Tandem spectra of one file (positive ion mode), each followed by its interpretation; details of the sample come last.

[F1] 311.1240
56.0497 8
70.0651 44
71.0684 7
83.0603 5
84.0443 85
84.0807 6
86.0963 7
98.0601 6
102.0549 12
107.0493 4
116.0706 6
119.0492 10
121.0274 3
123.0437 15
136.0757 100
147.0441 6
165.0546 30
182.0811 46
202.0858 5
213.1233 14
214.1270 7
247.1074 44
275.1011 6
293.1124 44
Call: Formula C14H18N2O6, ion [M+H]+. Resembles alpha-Glutamyl-Tyrosine (NC(CCC(=O)O)C(=O)NC(Cc1ccc(O)cc1)C(=O)O) but not peak for peak; possibly an isomer. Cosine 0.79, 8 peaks. Observed at 1.1 min.
Peak assignments: 84.0443 C4H6NO+; 102.0549 C4H8NO2+; 136.0757 C8H10NO+; 165.0546 C9H9O3+; 182.0811 C9H12NO3+; 202.0858 C12H12NO2+; 247.1074 C13H15N2O3+ (loss of CH2O2 + H2O); 293.1124 C14H17N2O5+ (loss of H2O)

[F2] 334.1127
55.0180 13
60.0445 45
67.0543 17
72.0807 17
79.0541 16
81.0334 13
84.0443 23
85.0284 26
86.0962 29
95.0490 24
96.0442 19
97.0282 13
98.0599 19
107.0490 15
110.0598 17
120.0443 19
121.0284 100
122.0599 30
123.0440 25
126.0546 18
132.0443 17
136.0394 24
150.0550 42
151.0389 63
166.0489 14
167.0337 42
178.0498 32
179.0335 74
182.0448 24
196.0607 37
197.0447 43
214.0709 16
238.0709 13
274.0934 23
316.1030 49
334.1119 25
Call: Ion formula C13H20NO9+; adduct and structure open. Estimated probability 1.00. Observed at 1.1 min.
Peak assignments: 55.0180 C3H3O+; 60.0445 C2H6NO+; 67.0543 C5H7+; 72.0807 C4H10N+; 79.0541 C6H7+; 81.0334 C5H5O+; 84.0443 C4H6NO+; 85.0284 C4H5O2+; 86.0962 C5H12N+; 95.0490 C6H7O+; 96.0442 C5H6NO+; 97.0282 C5H5O2+; 98.0599 C5H8NO+; 107.0490 C7H7O+; 110.0598 C6H8NO+; 120.0443 C7H6NO+; 121.0284 C7H5O2+; 122.0599 C7H8NO+; 123.0440 C7H7O2+; 126.0546 C6H8NO2+; 132.0443 C8H6NO+; 136.0394 C7H6NO2+; 150.0550 C8H8NO2+; 151.0389 C8H7O3+; 166.0489 C8H8NO3+; 167.0337 C8H7O4+; 178.0498 C9H8NO3+; 179.0335 C9H7O4+; 182.0448 C8H8NO4+; 196.0607 C9H10NO4+; 197.0447 C9H9O5+; 214.0709 C9H12NO5+; 238.0709 C11H12NO5+ (loss of C2H8O4); 316.1030 C13H18NO8+ (loss of H2O); 334.1119 precursor
Chance of each structure: 5-N-Acetyl-9-O-acetyl-2-deoxy-2,3-didehydro-neuraminic acid, CC(=O)NC1C(O)C=C(C(=O)O)OC1C(O)C(O)COC(C)=O as [M+H]+ 15%; N-Acetyl-9-O-acetylneuraminic acid, CC(=O)NC1C(O)CC(O)(C(=O)O)OC1C(O)C(O)COC(C)=O as [M+H-H2O]+ 10%; CC(=O)NC1C(O)CC2(OC(C)=O)OC1C(C(O)CO)OC2=O as [M+H]+ 5%; CC(=O)NC1C(O)CC2(O)OC1C(C(O)COC(C)=O)OC2=O as [M+H]+ 3%; none of these 67%

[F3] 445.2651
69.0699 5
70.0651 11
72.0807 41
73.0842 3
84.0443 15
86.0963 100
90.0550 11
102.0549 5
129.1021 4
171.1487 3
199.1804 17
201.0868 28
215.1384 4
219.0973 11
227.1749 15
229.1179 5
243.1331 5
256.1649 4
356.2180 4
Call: Likely formula C20H36N4O7 ([M+H]+, ion C20H37N4O7+). Estimated probability 0.97. Observed at 3.6 min.
Peak assignments: 69.0699 C5H9+; 70.0651 C4H8N+; 72.0807 C4H10N+; 84.0443 C4H6NO+; 86.0963 C5H12N+; 90.0550 C3H8NO2+; 102.0549 C4H8NO2+; 199.1804 C11H23N2O+; 201.0868 C8H13N2O4+; 219.0973 C8H15N2O5+; 227.1749 C12H23N2O2+; 229.1179 C10H17N2O4+; 243.1331 C11H19N2O4+

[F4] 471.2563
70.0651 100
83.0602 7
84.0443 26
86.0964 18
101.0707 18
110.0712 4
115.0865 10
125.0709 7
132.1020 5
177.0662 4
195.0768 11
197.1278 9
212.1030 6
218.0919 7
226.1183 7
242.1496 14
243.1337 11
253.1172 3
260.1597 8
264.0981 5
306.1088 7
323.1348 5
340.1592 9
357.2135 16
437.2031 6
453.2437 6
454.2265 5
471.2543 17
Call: Likely formula C20H34N6O7 ([M+H]+, ion C20H35N6O7+). Estimated probability 0.98. Observed at 3.5 min.
Peak assignments: 70.0651 C4H8N+; 83.0602 C4H7N2+; 84.0443 C4H6NO+; 86.0964 C5H12N+; 101.0707 C4H9N2O+; 115.0865 C5H11N2O+; 125.0709 C6H9N2O+; 132.1020 C6H14NO2+; 195.0768 C9H11N2O3+; 197.1278 C10H17N2O2+; 212.1030 C9H14N3O3+; 218.0919 C11H12N3O2+; 226.1183 C10H16N3O3+; 242.1496 C11H20N3O3+; 243.1337 C11H19N2O4+; 260.1597 C11H22N3O4+; 264.0981 C12H14N3O4+; 323.1348 C14H19N4O5+; 357.2135 C16H29N4O5+; 453.2437 C20H33N6O6+ (loss of H2O); 471.2543 precursor
Chance of each structure for C20H34N6O7 [M+H]+: CC(C)CC(NC(=O)C(CCC(N)=O)NC(=O)C1CCCN1C(=O)C(N)CC(N)=O)C(=O)O (in silico) 9%; CCC(C)C(NC(=O)C(CCC(N)=O)NC(=O)C1CCCN1C(=O)C(N)CC(N)=O)C(=O)O (in silico) 4%; none of these 87%

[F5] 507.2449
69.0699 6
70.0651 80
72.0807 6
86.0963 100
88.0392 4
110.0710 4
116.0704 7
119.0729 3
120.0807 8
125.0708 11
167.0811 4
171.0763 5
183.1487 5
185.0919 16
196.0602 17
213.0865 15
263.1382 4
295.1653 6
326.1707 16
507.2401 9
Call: Likely formula C24H34N4O8 ([M+H]+, ion C24H35N4O8+). Estimated probability 0.95. Observed at 3.7 min.
Peak assignments: 69.0699 C5H9+; 70.0651 C4H8N+; 72.0807 C4H10N+; 86.0963 C5H12N+; 88.0392 C3H6NO2+; 116.0704 C5H10NO2+; 120.0807 C8H10N+; 125.0708 C6H9N2O+; 171.0763 C7H11N2O3+; 183.1487 C10H19N2O+; 185.0919 C8H13N2O3+; 196.0602 C9H10NO4+; 213.0865 C9H13N2O4+; 263.1382 C14H19N2O3+; 295.1653 C15H23N2O4+; 326.1707 C15H24N3O5+; 507.2401 precursor
Chance of each structure for C24H34N4O8 [M+H]+: CCC(C)C(NC(=O)C1CCCN1C(=O)C(N)CC(=O)O)C(=O)NC(Cc1ccc(O)cc1)C(=O)O (in silico) 15%; none of these 85%

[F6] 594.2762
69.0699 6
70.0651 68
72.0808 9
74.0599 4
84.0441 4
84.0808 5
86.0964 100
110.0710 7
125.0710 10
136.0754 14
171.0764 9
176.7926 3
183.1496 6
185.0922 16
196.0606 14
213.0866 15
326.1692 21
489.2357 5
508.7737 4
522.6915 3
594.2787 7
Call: Likely formula C27H39N5O10 ([M+H]+, ion C27H40N5O10+). Estimated probability 0.96. Observed at 3.5 min.
Peak assignments: 69.0699 C5H9+; 70.0651 C4H8N+; 72.0808 C4H10N+; 74.0599 C3H8NO+; 84.0808 C5H10N+; 86.0964 C5H12N+; 110.0710 C5H8N3+; 125.0710 C6H9N2O+; 136.0754 C8H10NO+; 171.0764 C7H11N2O3+; 183.1496 C10H19N2O+; 185.0922 C8H13N2O3+; 213.0866 C9H13N2O4+; 594.2787 precursor
Chance of each structure for C27H39N5O10 [M+H]+: CCC(C)C(NC(=O)C1CCCN1C(=O)C(N)CC(=O)O)C(=O)NC(Cc1ccc(O)cc1)C(=O)NC(CO)C(=O)O (in silico) 19%; none of these 81%

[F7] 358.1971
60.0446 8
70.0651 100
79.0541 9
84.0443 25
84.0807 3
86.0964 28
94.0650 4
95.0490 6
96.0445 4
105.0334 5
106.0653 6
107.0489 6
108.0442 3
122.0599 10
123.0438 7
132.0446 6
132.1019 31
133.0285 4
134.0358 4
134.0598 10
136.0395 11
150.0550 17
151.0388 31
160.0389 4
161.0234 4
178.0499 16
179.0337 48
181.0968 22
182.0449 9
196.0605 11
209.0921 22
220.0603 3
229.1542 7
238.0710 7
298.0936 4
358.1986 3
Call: Likely formula C16H27N3O6 ([M+H]+, ion C16H28N3O6+). Estimated probability 0.95. Observed at 3.2 min.
Peak assignments: 60.0446 C2H6NO+; 70.0651 C4H8N+; 79.0541 C6H7+; 84.0443 C4H6NO+; 86.0964 C5H12N+; 95.0490 C6H7O+; 105.0334 C7H5O+; 106.0653 C7H8N+; 107.0489 C7H7O+; 122.0599 C7H8NO+; 123.0438 C7H7O2+; 132.0446 C8H6NO+; 132.1019 C6H14NO2+; 134.0598 C8H8NO+; 136.0395 C7H6NO2+; 150.0550 C8H8NO2+; 151.0388 C8H7O3+; 178.0499 C9H8NO3+; 179.0337 C9H7O4+; 181.0968 C9H13N2O2+; 182.0449 C8H8NO4+; 196.0605 C9H10NO4+; 209.0921 C10H13N2O3+; 229.1542 C11H21N2O3+; 358.1986 precursor
Chance of each structure for C16H27N3O6 [M+H]+: Glu-Pro-Ile, CCC(C)C(NC(=O)C1CCCN1C(=O)C(N)CCC(=O)O)C(=O)O 15%; Glu-Pro-Leu, CC(C)CC(NC(=O)C1CCCN1C(=O)C(N)CCC(=O)O)C(=O)O 8%; Glu-Ile-Pro, CCC(C)C(NC(=O)C(N)CCC(=O)O)C(=O)N1CCCC1C(=O)O 6%; none of these 71%

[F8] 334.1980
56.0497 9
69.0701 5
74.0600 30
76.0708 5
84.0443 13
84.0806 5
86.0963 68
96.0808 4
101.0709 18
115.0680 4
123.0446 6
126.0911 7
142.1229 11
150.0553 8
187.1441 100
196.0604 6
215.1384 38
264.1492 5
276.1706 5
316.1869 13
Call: Likely formula C14H27N3O6 ([M+H]+, ion C14H28N3O6+). Likely class: Polypeptides. Estimated probability 0.97. Observed at 1.8 min.
Peak assignments: 56.0497 C3H6N+; 69.0701 C5H9+; 74.0600 C3H8NO+; 84.0443 C4H6NO+; 84.0806 C5H10N+; 86.0963 C5H12N+; 96.0808 C6H10N+; 101.0709 C4H9N2O+; 123.0446 C7H7O2+; 126.0911 C7H12NO+; 142.1229 C8H16NO+; 150.0553 C8H8NO2+; 187.1441 C9H19N2O2+; 215.1384 C10H19N2O3+; 316.1869 C14H26N3O5+ (loss of H2O)
Chance of each structure for C14H27N3O6 [M+H]+: Thr-Leu-Thr, CC(C)CC(NC(=O)C(N)C(C)O)C(=O)NC(C(=O)O)C(C)O 19%; Thr-Ile-Thr, CCC(C)C(NC(=O)C(N)C(C)O)C(=O)NC(C(=O)O)C(C)O 11%; none of these 70%

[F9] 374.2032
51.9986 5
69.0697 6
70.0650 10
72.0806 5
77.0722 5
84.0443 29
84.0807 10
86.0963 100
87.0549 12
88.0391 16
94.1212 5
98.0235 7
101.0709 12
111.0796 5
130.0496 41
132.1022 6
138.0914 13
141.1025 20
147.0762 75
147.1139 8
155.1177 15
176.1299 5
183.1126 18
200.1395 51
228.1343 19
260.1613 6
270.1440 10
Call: Likely formula C15H27N5O6 ([M+H]+, ion C15H28N5O6+). Estimated probability 0.97. Observed at 1.2 min.
Peak assignments: 69.0697 C5H9+; 70.0650 C4H8N+; 72.0806 C4H10N+; 84.0443 C4H6NO+; 84.0807 C5H10N+; 86.0963 C5H12N+; 87.0549 C3H7N2O+; 88.0391 C3H6NO2+; 98.0235 C4H4NO2+; 101.0709 C4H9N2O+; 111.0796 C7H11O+; 130.0496 C5H8NO3+; 132.1022 C6H14NO2+; 138.0914 C8H12NO+; 141.1025 C7H13N2O+; 147.0762 C5H11N2O3+; 155.1177 C8H15N2O+; 183.1126 C9H15N2O2+; 200.1395 C9H18N3O2+; 228.1343 C10H18N3O3+; 270.1440 C12H20N3O4+
Chance of each structure for C15H27N5O6 [M+H]+: Asn-Leu-Gln, CC(C)CC(NC(=O)C(N)CC(N)=O)C(=O)NC(CCC(N)=O)C(=O)O 5%; Asn-Ile-Gln, CCC(C)C(NC(=O)C(N)CC(N)=O)C(=O)NC(CCC(N)=O)C(=O)O 5%; none of these 90%

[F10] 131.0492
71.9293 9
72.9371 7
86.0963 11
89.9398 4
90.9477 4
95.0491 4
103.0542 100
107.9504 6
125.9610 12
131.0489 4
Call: Putatively Cinnamic acid (C9H8O2, [M+H-H2O]+): O=C(O)C=Cc1ccccc1. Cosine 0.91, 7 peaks. Observed at 1.6 min.
Peak assignments: 103.0542 C8H7+ (loss of CO); 131.0489 precursor

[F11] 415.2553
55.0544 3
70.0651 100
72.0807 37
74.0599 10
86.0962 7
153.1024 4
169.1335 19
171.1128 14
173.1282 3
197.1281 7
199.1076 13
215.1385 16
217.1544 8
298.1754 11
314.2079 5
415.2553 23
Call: Likely formula C19H34N4O6 ([M+H]+, ion C19H35N4O6+). Likely class: Polypeptides. Estimated probability 0.98. Observed at 3.6 min.
Peak assignments: 70.0651 C4H8N+; 72.0807 C4H10N+; 74.0599 C3H8NO+; 86.0962 C5H12N+; 169.1335 C9H17N2O+; 171.1128 C8H15N2O2+; 197.1281 C10H17N2O2+; 199.1076 C9H15N2O3+; 215.1385 C10H19N2O3+; 217.1544 C10H21N2O3+; 298.1754 C14H24N3O4+; 314.2079 C15H28N3O4+; 415.2553 precursor
Chance of each structure for C19H34N4O6 [M+H]+: CC(C)C(NC(=O)C(NC(=O)C1CCCN1C(=O)C(N)C(C)O)C(C)C)C(=O)O (in silico) 21%; none of these 79%

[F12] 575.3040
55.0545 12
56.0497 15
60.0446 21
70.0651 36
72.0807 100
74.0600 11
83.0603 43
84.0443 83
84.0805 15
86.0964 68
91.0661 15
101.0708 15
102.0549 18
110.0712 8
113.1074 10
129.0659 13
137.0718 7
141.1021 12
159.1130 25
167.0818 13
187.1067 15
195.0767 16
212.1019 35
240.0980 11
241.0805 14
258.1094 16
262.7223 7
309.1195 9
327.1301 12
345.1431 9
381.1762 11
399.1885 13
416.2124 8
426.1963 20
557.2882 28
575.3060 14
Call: Likely formula C24H42N6O10 ([M+H]+, ion C24H43N6O10+). Estimated probability 0.95. Observed at 3.7 min.
Peak assignments: 55.0545 C4H7+; 56.0497 C3H6N+; 60.0446 C2H6NO+; 70.0651 C4H8N+; 72.0807 C4H10N+; 74.0600 C3H8NO+; 83.0603 C4H7N2+; 84.0443 C4H6NO+; 84.0805 C5H10N+; 86.0964 C5H12N+; 101.0708 C4H9N2O+; 102.0549 C4H8NO2+; 110.0712 C5H8N3+; 113.1074 C6H13N2+; 129.0659 C5H9N2O2+; 137.0718 C7H9N2O+; 141.1021 C7H13N2O+; 159.1130 C7H15N2O2+; 167.0818 C8H11N2O2+; 187.1067 C8H15N2O3+; 195.0767 C9H11N2O3+; 240.0980 C10H14N3O4+; 241.0805 C8H11N5O4+•; 258.1094 C12H18O6+•; 309.1195 C13H17N4O5+; 327.1301 C13H19N4O6+; 416.2124 C17H30N5O7+; 575.3060 precursor

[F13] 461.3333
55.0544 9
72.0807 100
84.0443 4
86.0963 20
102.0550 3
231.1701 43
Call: Ion formula C22H45N4O6+; adduct and structure open. Estimated probability 0.98. Observed at 3.3 min.
Peak assignments: 55.0544 C4H7+; 72.0807 C4H10N+; 84.0443 C4H6NO+; 86.0963 C5H12N+; 231.1701 C11H23N2O3+
Chance of each structure for C11H22N2O3 [2M+H]+: ValylIsoleucine, CCC(C)C(NC(=O)C(N)C(C)C)C(=O)O 19%; Valylleucine, CC(C)CC(NC(=O)C(N)C(C)C)C(=O)O 12%; none of these 69%

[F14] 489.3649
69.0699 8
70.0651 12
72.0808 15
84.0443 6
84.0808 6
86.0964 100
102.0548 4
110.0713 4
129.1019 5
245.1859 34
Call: Ion formula C24H49N4O6+; adduct and structure open. Estimated probability 0.98. Observed at 3.5 min.
Peak assignments: 69.0699 C5H9+; 70.0651 C4H8N+; 72.0808 C4H10N+; 84.0443 C4H6NO+; 84.0808 C5H10N+; 86.0964 C5H12N+; 110.0713 C5H8N3+; 129.1019 C6H13N2O+; 245.1859 C12H25N2O3+
Chance of each structure for C12H24N2O3 [2M+H]+: H-Leu-Ile-OH, CCC(C)C(NC(=O)C(N)CC(C)C)C(=O)O 27%; Leucylleucine, CC(C)CC(N)C(=O)NC(CC(C)C)C(=O)O 13%; Isoleucylisoleucine, CCC(C)C(N)C(=O)NC(C(=O)O)C(C)CC 11%; H-Ile-Leu-OH, CCC(C)C(N)C(=O)NC(CC(C)C)C(=O)O 9%; none of these 40%

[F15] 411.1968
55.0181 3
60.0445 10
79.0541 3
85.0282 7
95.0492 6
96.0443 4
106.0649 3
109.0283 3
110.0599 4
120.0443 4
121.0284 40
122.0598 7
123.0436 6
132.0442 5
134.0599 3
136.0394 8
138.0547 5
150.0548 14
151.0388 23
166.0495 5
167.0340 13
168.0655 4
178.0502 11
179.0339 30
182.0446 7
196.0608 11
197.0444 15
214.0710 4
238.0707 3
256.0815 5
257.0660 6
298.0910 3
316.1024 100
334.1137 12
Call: Likely formula C16H27NO10 ([M+NH4]+, ion C16H31N2O10+). Estimated probability 0.95. Observed at 1.2 min.
Peak assignments: 60.0445 C2H6NO+; 85.0282 C4H5O2+; 95.0492 C6H7O+; 110.0599 C6H8NO+; 120.0443 C7H6NO+; 121.0284 C7H5O2+; 122.0598 C7H8NO+; 123.0436 C7H7O2+; 132.0442 C8H6NO+; 136.0394 C7H6NO2+; 138.0547 C7H8NO2+; 150.0548 C8H8NO2+; 151.0388 C8H7O3+; 166.0495 C8H8NO3+; 167.0340 C8H7O4+; 168.0655 C8H10NO3+; 178.0502 C9H8NO3+; 179.0339 C9H7O4+; 182.0446 C8H8NO4+; 196.0608 C9H10NO4+; 197.0444 C9H9O5+; 316.1024 C13H18NO8+ (loss of C3H13NO2); 334.1137 C13H20NO9+ (loss of C3H11NO)

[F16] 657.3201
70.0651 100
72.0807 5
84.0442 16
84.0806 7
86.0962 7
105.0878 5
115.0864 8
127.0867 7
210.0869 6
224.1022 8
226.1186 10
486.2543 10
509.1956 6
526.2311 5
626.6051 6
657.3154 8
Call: Likely formula C27H44N8O11 ([M+H]+, ion C27H45N8O11+). Likely class: Polypeptides. Estimated probability 0.95. Observed at 3.4 min.
Peak assignments: 70.0651 C4H8N+; 72.0807 C4H10N+; 84.0442 C4H6NO+; 84.0806 C5H10N+; 86.0962 C5H12N+; 115.0864 C5H11N2O+; 127.0867 C6H11N2O+; 210.0869 C9H12N3O3+; 224.1022 C10H14N3O3+; 226.1186 C10H16N3O3+; 509.1956 C16H29N8O11+; 657.3154 precursor

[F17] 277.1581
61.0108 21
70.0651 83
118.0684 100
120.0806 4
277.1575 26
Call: Likely formula C12H24N2O3S ([M+H]+, ion C12H25N2O3S+). Estimated probability 1.00. Observed at 3.6 min.
Peak assignments: 61.0108 C2H5S+; 70.0651 C4H8N+; 118.0684 C5H12NS+; 277.1575 precursor

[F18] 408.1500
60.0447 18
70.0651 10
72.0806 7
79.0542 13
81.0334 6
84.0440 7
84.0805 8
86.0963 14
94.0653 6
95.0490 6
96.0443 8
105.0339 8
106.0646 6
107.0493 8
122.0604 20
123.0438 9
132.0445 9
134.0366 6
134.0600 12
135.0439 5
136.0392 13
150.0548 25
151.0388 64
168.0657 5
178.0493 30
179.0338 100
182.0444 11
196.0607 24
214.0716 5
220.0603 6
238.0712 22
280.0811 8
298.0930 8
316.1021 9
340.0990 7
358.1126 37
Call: Ion formula C16H26NO11+; adduct and structure open. Estimated probability 0.99. Observed at 3.3 min.
Peak assignments: 60.0447 C2H6NO+; 70.0651 C4H8N+; 72.0806 C4H10N+; 79.0542 C6H7+; 81.0334 C5H5O+; 84.0440 C4H6NO+; 84.0805 C5H10N+; 86.0963 C5H12N+; 94.0653 C6H8N+; 95.0490 C6H7O+; 96.0443 C5H6NO+; 105.0339 C7H5O+; 106.0646 C7H8N+; 107.0493 C7H7O+; 122.0604 C7H8NO+; 123.0438 C7H7O2+; 132.0445 C8H6NO+; 134.0600 C8H8NO+; 135.0439 C8H7O2+; 136.0392 C7H6NO2+; 150.0548 C8H8NO2+; 151.0388 C8H7O3+; 168.0657 C8H10NO3+; 178.0493 C9H8NO3+; 179.0338 C9H7O4+; 182.0444 C8H8NO4+; 196.0607 C9H10NO4+; 214.0716 C9H12NO5+; 220.0603 C11H10NO4+; 280.0811 C13H14NO6+; 316.1021 C13H18NO8+ (loss of C3H8O3); 358.1126 C15H20NO9+ (loss of CH6O2)

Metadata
Source: Mus musculus
Mass spectrometer: Q Exactive
Study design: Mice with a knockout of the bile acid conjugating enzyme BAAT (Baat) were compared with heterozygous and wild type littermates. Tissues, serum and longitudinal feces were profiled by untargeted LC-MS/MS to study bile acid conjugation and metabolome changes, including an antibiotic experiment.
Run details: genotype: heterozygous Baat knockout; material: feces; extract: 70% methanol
Title: BAAT knockout mouse metabolome
